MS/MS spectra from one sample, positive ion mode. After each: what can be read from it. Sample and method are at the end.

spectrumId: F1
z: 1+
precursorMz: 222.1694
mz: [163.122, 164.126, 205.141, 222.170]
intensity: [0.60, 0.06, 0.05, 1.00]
assignment: ["C10H15N2+ (CH5N3 lost)", null, null, "precursor"]
Result: Likely formula C11H19N5 ([M+H]+, ion C11H20N5+). (p = 0.98). It comes off at 117 s.

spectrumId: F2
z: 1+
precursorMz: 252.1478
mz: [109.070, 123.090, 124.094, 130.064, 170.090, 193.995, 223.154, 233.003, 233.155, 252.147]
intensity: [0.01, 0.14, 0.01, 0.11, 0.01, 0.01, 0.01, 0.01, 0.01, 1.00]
assignment: [null, "C7H11N2+", null, "C9H8N+", null, null, null, null, null, "precursor"]
Result: Likely formula C16H17N3 ([M+H]+, ion C16H18N3+). (p = 0.98). It comes off at 263 s.

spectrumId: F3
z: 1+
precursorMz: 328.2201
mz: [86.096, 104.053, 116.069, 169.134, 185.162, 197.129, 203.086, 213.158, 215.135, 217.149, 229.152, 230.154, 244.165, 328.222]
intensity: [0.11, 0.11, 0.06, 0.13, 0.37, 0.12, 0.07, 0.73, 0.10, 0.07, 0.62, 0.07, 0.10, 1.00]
assignment: ["C5H12N+", null, "C5H10NO2+", "C9H17N2O+", null, "C10H17N2O2+", null, "C11H21N2O2+", null, null, "C11H21N2O3+ (C5H9NO lost)", null, "C11H22N3O3+ (C5H8O lost)", "precursor"]
Result: Likely formula C16H29N3O4 ([M+H]+, ion C16H30N3O4+). (p = 0.98). It comes off at 138 s.
Candidates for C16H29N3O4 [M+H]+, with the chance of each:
  Val-Leu-Pro, CC(C)CC(NC(=O)C(N)C(C)C)C(=O)N1CCCC1C(=O)O: 0.06
  Diprotin B, CC(C)CC(NC(=O)C1CCCN1C(=O)C(N)C(C)C)C(=O)O: 0.05
  Ile-Val-Pro, CCC(C)C(N)C(=O)NC(C(=O)N1CCCC1C(=O)O)C(C)C: 0.03
  other: 0.86

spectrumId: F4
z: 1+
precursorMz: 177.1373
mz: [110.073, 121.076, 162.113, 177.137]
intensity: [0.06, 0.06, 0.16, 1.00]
assignment: [null, "C7H9N2+ (C4H8 lost)", null, "precursor"]
Result: Likely formula C11H16N2 ([M+H]+, ion C11H17N2+). (p = 0.92). It comes off at 259 s.
Candidates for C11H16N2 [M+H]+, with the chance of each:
  4-tert-butylbenzenecarboximidamide, CC(C)(C)c1ccc(C(=N)N)cc1: 0.10
  1,3,3-trimethyl-2H-indol-5-amine, CN1CC(C)(C)c2cc(N)ccc21: 0.03
  6,6-dimethyl-7,8-dihydro-5H-quinolin-3-amine, CC1(C)CCc2ncc(N)cc2C1: 0.03
  other: 0.84

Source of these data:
Species named by the depositors: Staphylococcus
Mass spectrometer: maXis
Preparation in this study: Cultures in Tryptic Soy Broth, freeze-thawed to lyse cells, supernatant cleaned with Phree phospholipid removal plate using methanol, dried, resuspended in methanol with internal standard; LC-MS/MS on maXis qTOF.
Run details: material: bacterial culture supernatant extract; setting: healthy human skin isolate; medium: Tryptic Soy Broth; extract: methanol
Title: Staphylococcus healthy skin isolates
